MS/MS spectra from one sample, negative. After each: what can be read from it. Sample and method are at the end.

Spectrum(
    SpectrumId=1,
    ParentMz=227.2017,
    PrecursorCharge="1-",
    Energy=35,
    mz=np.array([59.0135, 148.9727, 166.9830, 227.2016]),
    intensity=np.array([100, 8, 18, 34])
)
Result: Likely formula C14H28O2 ([M-H]-, ion C14H27O2-). Class: Fatty Acyls. Retention 638 s.
Assigned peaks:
  59.0135 C2H3O2- loss of C12H24
  227.2016 C14H27O2- precursor
Possible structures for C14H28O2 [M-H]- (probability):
  Dodecyl acetate, CCCCCCCCCCCCOC(C)=O: 0.11
  Myristic acid, CCCCCCCCCCCCCC(=O)O: 0.10
  other: 0.79

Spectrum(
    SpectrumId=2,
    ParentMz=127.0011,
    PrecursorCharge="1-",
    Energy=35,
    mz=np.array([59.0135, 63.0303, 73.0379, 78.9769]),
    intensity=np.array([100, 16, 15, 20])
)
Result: Composition C3H4NaO4-; not identified further. This ion alone may not settle the call. Retention 633 s.
Assigned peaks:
  59.0135 C2H3O2- loss of CHNaO2

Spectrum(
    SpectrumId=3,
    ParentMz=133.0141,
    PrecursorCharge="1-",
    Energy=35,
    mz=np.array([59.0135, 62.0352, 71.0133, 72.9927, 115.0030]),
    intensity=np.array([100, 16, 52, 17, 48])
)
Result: Composition C4H5O5-; not identified further. Retention 640 s.
Assigned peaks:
  59.0135 C2H3O2- loss of C2H2O3
  71.0133 C3H3O2- loss of CH2O3
  72.9927 C2HO3- loss of C2H4O2
  115.0030 C4H3O4- loss of H2O

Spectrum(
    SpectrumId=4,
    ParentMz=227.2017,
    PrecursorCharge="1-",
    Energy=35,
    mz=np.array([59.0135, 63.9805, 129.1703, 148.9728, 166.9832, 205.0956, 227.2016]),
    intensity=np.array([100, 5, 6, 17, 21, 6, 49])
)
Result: Likely formula C14H28O2 ([M-H]-, ion C14H27O2-). Class: Fatty Acyls. Retention 632 s.
Assigned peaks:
  59.0135 C2H3O2- loss of C12H24
  227.2016 C14H27O2- precursor
Possible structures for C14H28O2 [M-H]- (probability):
  Dodecyl acetate, CCCCCCCCCCCCOC(C)=O: 0.11
  Myristic acid, CCCCCCCCCCCCCC(=O)O: 0.10
  other: 0.79

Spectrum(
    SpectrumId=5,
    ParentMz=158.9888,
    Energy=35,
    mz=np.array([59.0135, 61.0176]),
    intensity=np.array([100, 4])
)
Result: Unknown. Retention 636 s.

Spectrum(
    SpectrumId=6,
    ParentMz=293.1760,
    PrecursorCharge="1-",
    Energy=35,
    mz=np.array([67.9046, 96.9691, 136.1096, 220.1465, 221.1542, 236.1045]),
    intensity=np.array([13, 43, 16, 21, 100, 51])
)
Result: Composition C17H25O4-; not identified further. Retention 639 s.
Assigned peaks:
  220.1465 C14H20O2-•
  221.1542 C14H21O2- loss of C3H4O2
  236.1045 C13H16O4-•

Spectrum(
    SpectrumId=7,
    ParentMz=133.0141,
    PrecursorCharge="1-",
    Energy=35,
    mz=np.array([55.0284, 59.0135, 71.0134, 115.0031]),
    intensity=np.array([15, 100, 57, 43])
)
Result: Composition C4H5O5-; not identified further. Retention 645 s.
Assigned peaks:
  59.0135 C2H3O2- loss of C2H2O3
  71.0134 C3H3O2- loss of CH2O3
  115.0031 C4H3O4- loss of H2O

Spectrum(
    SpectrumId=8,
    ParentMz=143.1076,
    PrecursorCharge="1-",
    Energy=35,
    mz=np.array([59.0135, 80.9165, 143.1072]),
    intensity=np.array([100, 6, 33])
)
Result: Likely formula C8H16O2 ([M-H]-, ion C8H15O2-). Retention 643 s.
Assigned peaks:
  59.0135 C2H3O2- loss of C6H12
  143.1072 C8H15O2- precursor
Possible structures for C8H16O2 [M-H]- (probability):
  Hexyl acetate, CCCCCCOC(C)=O: 0.25
  other: 0.75

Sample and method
Sample origin: Vibrio cholerae
MS platform: Thermo Fusion Orbitrap
Study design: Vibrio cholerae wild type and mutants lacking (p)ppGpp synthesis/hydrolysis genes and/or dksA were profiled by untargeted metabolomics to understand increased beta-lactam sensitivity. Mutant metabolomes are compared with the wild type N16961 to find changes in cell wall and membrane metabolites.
Method: hilic neg
Strain: N16961 background
Material: bacterial cells
Sample: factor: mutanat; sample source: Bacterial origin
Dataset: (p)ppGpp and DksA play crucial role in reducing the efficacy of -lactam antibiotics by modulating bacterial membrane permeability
